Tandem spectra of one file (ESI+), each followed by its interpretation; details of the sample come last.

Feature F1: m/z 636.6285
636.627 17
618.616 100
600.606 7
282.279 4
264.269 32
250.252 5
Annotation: Level 3: Cer 18:1;O2/23:0 | C41H81NO3 | [M+H]+. Retention 8.7 min.
Assigned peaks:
- 636.627 C41H82NO3+ (precursor)
- 618.616 C41H80NO2+ (H2O lost)
- 600.606 C41H78NO+ (2 H2O lost)
- 282.279 C18H36NO+
- 264.269 C18H34N+
- 250.252 C17H32N+

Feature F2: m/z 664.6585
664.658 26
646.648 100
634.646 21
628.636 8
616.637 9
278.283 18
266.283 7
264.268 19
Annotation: Ion formula C43H86NO3+; adduct and structure open. Likely class: Sphingolipids. Confidence 1.00. Retention 9.1 min.
Assigned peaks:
- 664.658 C43H86NO3+ (precursor)
- 646.648 C43H84NO2+ (H2O lost)
- 634.646 C42H84NO2+ (CH2O lost)
- 628.636 C43H82NO+ (2 H2O lost)
- 616.637 C42H82NO+ (CH4O2 lost)
- 278.283 C19H36N+
- 266.283 C18H36N+
- 264.268 C18H34N+

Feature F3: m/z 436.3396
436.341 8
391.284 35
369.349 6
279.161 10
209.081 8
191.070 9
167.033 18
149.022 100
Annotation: Ion C26H46NO4+, likely [M+NH4]+ of C26H42O4; structure open. Likely class: Benzene and substituted derivatives. Confidence 0.92. Retention 8.9 min.
Assigned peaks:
- 436.341 C26H46NO4+ (precursor)
- 391.284 C24H39O4+ (C2H7N lost)
- 279.161 C16H23O4+
- 209.081 C11H13O4+
- 191.070 C11H11O3+
- 167.033 C8H7O4+
- 149.022 C8H5O3+

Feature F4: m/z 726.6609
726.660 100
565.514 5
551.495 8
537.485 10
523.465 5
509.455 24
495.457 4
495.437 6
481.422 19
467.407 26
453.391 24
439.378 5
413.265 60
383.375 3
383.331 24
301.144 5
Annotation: [M+NH4]+ of TG 41:0, C44H84O6 (rule-based lipid annotation). Retention 9.6 min.
Assigned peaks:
- 726.660 C44H88NO6+ (precursor)
- 565.514 C36H69O4+
- 537.485 C34H65O4+
- 509.455 C32H61O4+
- 495.437 C31H59O4+
- 481.422 C30H57O4+
- 467.407 C29H55O4+
- 453.391 C28H53O4+
- 439.378 C27H51O4+
- 383.331 C27H43O+

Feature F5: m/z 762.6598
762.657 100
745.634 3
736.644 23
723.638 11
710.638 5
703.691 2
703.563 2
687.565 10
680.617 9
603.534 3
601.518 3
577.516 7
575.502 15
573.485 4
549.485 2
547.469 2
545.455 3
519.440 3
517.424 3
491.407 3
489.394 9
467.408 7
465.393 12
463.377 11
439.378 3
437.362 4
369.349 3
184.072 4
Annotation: Ion formula C47H88NO6+; adduct and structure open. Likely class: Glycerolipids. Confidence 0.97. Retention 9.4 min.
Assigned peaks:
- 762.657 C47H88NO6+ (precursor)
- 745.634 C47H85O6+ (NH3 lost)
- 736.644 C45H86NO6+ (C2H2 lost)
- 680.617 C42H82NO5+ (C5H6O lost)
- 603.534 C39H71O4+
- 601.518 C39H69O4+
- 577.516 C37H69O4+
- 575.502 C37H67O4+
- 573.485 C37H65O4+
- 549.485 C35H65O4+
- 547.469 C35H63O4+
- 545.455 C35H61O4+
- 519.440 C33H59O4+
- 517.424 C33H57O4+
- 491.407 C31H55O4+
- 489.394 C31H53O4+
- 467.408 C29H55O4+
- 465.393 C29H53O4+
- 463.377 C29H51O4+
- 439.378 C27H51O4+
- 437.362 C27H49O4+
- 369.349 C27H45+
- 184.072 C9H12O4+•

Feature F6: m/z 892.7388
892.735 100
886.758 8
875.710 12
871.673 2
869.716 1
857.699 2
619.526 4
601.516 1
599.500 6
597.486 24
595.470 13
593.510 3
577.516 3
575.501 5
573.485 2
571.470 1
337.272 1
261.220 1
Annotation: Lipid: TG 54:8 (C57H94O6, [M+NH4]+). Retention 9.7 min.
Assigned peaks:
- 892.735 C57H98NO6+ (precursor)
- 875.710 C57H95O6+ (NH3 lost)
- 857.699 C57H93O5+ (H2O + NH3 lost)
- 619.526 C39H71O5+
- 601.516 C39H69O4+
- 599.500 C39H67O4+
- 597.486 C39H65O4+
- 595.470 C39H63O4+
- 593.510 C37H69O5+
- 577.516 C37H69O4+
- 575.501 C37H67O4+
- 573.485 C37H65O4+
- 571.470 C37H63O4+
- 337.272 C21H37O3+
- 261.220 C18H29O+

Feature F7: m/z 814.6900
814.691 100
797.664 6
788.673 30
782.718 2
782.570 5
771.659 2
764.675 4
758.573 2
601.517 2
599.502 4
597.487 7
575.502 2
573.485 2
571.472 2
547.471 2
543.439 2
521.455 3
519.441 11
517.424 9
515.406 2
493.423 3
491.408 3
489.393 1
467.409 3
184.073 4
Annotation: Ion formula C51H92NO6+; adduct and structure open. Likely class: Glycerolipids. Confidence 0.97. Retention 9.5 min.
Assigned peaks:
- 814.691 C51H92NO6+ (precursor)
- 797.664 C51H89O6+ (NH3 lost)
- 788.673 C49H90NO6+ (C2H2 lost)
- 764.675 C47H90NO6+ (C4H2 lost)
- 601.517 C39H69O4+
- 599.502 C39H67O4+
- 597.487 C39H65O4+
- 575.502 C37H67O4+
- 573.485 C37H65O4+
- 571.472 C37H63O4+
- 547.471 C35H63O4+
- 543.439 C35H59O4+
- 521.455 C33H61O4+
- 519.441 C33H59O4+
- 517.424 C33H57O4+
- 515.406 C33H55O4+
- 493.423 C31H57O4+
- 491.408 C31H55O4+
- 489.393 C31H53O4+
- 467.409 C29H55O4+
- 184.073 C9H12O4+•

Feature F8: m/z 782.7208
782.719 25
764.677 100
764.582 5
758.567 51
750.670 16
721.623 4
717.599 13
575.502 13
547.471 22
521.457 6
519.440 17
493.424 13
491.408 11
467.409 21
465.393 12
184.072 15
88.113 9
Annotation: triacylglycerol; TG 45:0; C48H92O6; [M+NH4]+. Retention 9.5 min.
Assigned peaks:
- 782.719 C48H96NO6+ (precursor)
- 467.409 C29H55O4+
- 88.113 C5H14N+

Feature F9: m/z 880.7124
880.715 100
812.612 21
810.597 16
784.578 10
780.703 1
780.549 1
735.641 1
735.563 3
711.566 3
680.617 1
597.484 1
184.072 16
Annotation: ether phosphatidylcholine; PC O-44:4; C52H98NO7P; [M+H]+. Retention 9.2 min.
Assigned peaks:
- 880.715 C52H99NO7P+ (precursor)
- 735.641 C46H88O4P+
- 735.563 C44H80O6P+
- 711.566 C42H80O6P+
- 597.484 C32H70O7P+
- 184.072 C5H15NO4P+

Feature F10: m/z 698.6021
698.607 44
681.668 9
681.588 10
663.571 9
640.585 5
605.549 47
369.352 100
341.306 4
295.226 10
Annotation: Ion C45H80NO4+, likely [M+NH4]+ of C45H76O4; structure open. Likely class: Steroids and steroid derivatives. Confidence 0.94. Retention 8.6 min.
Assigned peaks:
- 698.607 C45H80NO4+ (precursor)
- 663.571 C45H75O3+ (H2O + NH3 lost)
- 605.549 C39H73O4+ (C6H7N lost)
- 369.352 C27H45+
- 341.306 C21H41O3+
- 295.226 C18H31O3+

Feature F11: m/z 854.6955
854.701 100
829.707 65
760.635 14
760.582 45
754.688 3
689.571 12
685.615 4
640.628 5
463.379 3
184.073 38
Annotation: Lipid: PC O-42:3 (C50H96NO7P, [M+H]+). Retention 9.2 min.
Assigned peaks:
- 854.701 C50H97NO7P+ (precursor)
- 760.635 C47H87NO4P+ (C3H10O3 lost)
- 685.615 C45H81O4+
- 463.379 C29H51O4+
- 184.073 C5H15NO4P+

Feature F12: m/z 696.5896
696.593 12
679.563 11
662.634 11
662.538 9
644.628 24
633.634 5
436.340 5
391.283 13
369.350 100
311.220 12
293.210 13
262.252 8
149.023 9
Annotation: Ion C45H78NO4+, likely [M+NH4]+ of C45H74O4; structure open. Likely class: Steroids and steroid derivatives. Confidence 0.93. Retention 8.9 min.
Assigned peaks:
- 696.593 C45H78NO4+ (precursor)
- 679.563 C45H75O4+ (NH3 lost)
- 436.340 C26H46NO4+
- 391.283 C24H39O4+
- 369.350 C27H45+
- 311.220 C18H31O4+
- 293.210 C18H29O3+
- 262.252 C18H32N+
- 149.023 C8H5O3+

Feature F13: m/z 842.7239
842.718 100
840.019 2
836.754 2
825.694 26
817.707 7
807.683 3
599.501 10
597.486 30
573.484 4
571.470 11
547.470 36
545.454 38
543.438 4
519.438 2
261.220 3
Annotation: Lipid: TG 50:5 (C53H92O6, [M+NH4]+). Retention 9.8 min.
Assigned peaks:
- 842.718 C53H96NO6+ (precursor)
- 825.694 C53H93O6+ (NH3 lost)
- 807.683 C53H91O5+ (H2O + NH3 lost)
- 599.501 C39H67O4+
- 597.486 C39H65O4+
- 573.484 C37H65O4+
- 571.470 C37H63O4+
- 547.470 C35H63O4+
- 545.454 C35H61O4+
- 543.438 C35H59O4+
- 519.438 C33H59O4+
- 261.220 C18H29O+

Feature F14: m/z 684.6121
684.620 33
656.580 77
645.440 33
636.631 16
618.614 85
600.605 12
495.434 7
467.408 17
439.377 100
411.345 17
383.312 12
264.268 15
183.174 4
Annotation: Ion formula C41H82NO6+; adduct and structure open. Likely class: Glycerolipids. Confidence 1.00. Retention 8.7 min.
Assigned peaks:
- 684.620 C41H82NO6+ (precursor)
- 656.580 C39H78NO6+ (C2H4 lost)
- 467.408 C29H55O4+
- 439.377 C27H51O4+
- 411.345 C25H47O4+
- 383.312 C23H43O4+
- 264.268 C18H34N+
- 183.174 C12H23O+

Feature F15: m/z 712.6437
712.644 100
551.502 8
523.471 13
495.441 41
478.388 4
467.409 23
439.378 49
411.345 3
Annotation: Level 3: TG 40:0 | C43H82O6 | [M+NH4]+. Retention 9.5 min.
Assigned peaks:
- 712.644 C43H86NO6+ (precursor)
- 551.502 C35H67O4+
- 523.471 C33H63O4+
- 495.441 C31H59O4+
- 467.409 C29H55O4+
- 439.378 C27H51O4+
- 411.345 C25H47O4+

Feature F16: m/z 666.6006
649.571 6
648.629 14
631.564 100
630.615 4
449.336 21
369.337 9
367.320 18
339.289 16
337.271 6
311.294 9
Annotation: Ion C41H80NO5+, likely [M+NH4]+ of C41H76O5; structure open. Likely class: Glycerolipids. Confidence 0.97. Retention 8.6 min.
Assigned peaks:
- 649.571 C41H77O5+ (NH3 lost)
- 631.564 C41H75O4+ (H2O + NH3 lost)
- 369.337 C23H45O3+
- 367.320 C23H43O3+
- 339.289 C21H39O3+
- 337.271 C21H37O3+
- 311.294 C20H39O2+

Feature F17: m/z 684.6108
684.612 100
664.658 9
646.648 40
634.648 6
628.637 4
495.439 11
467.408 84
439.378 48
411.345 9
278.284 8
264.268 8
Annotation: Level 3: TG 38:0 | C41H78O6 | [M+NH4]+. Retention 9.1 min.
Assigned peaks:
- 684.612 C41H82NO6+ (precursor)
- 495.439 C31H59O4+
- 467.408 C29H55O4+
- 439.378 C27H51O4+
- 411.345 C25H47O4+
- 278.284 C19H36N+
- 264.268 C18H34N+

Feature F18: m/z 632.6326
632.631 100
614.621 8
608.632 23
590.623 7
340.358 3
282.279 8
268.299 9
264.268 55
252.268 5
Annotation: Ion formula C42H82NO2+; adduct and structure open. Likely class: Sphingolipids. Confidence 0.99. Retention 9.0 min.
Assigned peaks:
- 632.631 C42H82NO2+ (precursor)
- 614.621 C42H80NO+ (H2O lost)
- 590.623 C40H80NO+ (C2H2O lost)
- 340.358 C22H46NO+
- 282.279 C18H36NO+
- 268.299 C18H38N+
- 264.268 C18H34N+
- 252.268 C17H34N+

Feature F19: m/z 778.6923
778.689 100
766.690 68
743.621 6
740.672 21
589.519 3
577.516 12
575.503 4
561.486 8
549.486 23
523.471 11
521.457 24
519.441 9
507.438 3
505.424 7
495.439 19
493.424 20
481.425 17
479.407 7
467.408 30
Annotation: Ion formula C48H92NO6+; adduct and structure open. Likely class: Glycerolipids. Confidence 0.94. Retention 9.8 min.
Assigned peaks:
- 778.689 C48H92NO6+ (precursor)
- 740.672 C45H90NO6+ (C3H2 lost)
- 589.519 C38H69O4+
- 577.516 C37H69O4+
- 575.503 C37H67O4+
- 561.486 C36H65O4+
- 549.486 C35H65O4+
- 523.471 C33H63O4+
- 521.457 C33H61O4+
- 519.441 C33H59O4+
- 507.438 C32H59O4+
- 505.424 C32H57O4+
- 495.439 C31H59O4+
- 493.424 C31H57O4+
- 481.425 C30H57O4+
- 479.407 C30H55O4+
- 467.408 C29H55O4+

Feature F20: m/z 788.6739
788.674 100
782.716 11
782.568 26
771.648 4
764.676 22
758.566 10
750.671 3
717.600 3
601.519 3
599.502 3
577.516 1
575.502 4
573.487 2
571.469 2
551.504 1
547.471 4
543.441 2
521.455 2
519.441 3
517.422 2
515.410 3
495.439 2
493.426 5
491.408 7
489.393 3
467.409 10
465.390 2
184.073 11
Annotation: The ion is best explained as C49H90NO6+. Retention 9.5 min.
Assigned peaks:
- 788.674 C49H90NO6+ (precursor)
- 771.648 C49H87O6+ (NH3 lost)
- 717.600 C45H81O6+ (C4H9N lost)
- 601.519 C39H69O4+
- 599.502 C39H67O4+
- 577.516 C37H69O4+
- 575.502 C37H67O4+
- 573.487 C37H65O4+
- 571.469 C37H63O4+
- 551.504 C35H67O4+
- 547.471 C35H63O4+
- 543.441 C35H59O4+
- 521.455 C33H61O4+
- 519.441 C33H59O4+
- 517.422 C33H57O4+
- 515.410 C33H55O4+
- 495.439 C31H59O4+
- 493.426 C31H57O4+
- 491.408 C31H55O4+
- 489.393 C31H53O4+
- 467.409 C29H55O4+
- 465.390 C29H53O4+
- 184.073 C9H12O4+•

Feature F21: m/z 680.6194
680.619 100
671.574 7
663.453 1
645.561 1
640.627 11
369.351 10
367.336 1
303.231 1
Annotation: Unassigned. Retention 9.2 min.

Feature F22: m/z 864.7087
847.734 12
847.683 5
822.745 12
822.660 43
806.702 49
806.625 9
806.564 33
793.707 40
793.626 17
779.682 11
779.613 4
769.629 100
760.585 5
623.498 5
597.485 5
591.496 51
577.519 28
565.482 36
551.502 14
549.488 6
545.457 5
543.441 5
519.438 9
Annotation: Ion formula C55H94NO6+; adduct and structure open. Likely class: Glycerolipids. Confidence 0.97. Retention 9.6 min.
Assigned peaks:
- 847.683 C55H91O6+ (NH3 lost)
- 822.660 C52H88NO6+ (C3H6 lost)
- 806.702 C53H92NO4+ (C2H2O2 lost)
- 806.625 C51H84NO6+ (C4H10 lost)
- 793.707 C53H93O4+ (C2HNO2 lost)
- 793.626 C50H83NO6+•
- 779.682 C51H89NO4+•
- 779.613 C50H83O6+ (C5H11N lost)
- 769.629 C49H85O6+ (C6H9N lost)
- 623.498 C41H67O4+
- 597.485 C39H65O4+
- 591.496 C37H67O5+
- 577.519 C37H69O4+
- 565.482 C35H65O5+
- 551.502 C35H67O4+
- 549.488 C35H65O4+
- 545.457 C35H61O4+
- 543.441 C35H59O4+
- 519.438 C33H59O4+

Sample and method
Study design: Human plasma lipidomics after dietary interventions: a saturated versus monounsaturated fat diet for 4 weeks, or overfeeding for 2 weeks. Runs are mostly individual plasma samples plus reference pooled samples.
Run type: pooled QC
Data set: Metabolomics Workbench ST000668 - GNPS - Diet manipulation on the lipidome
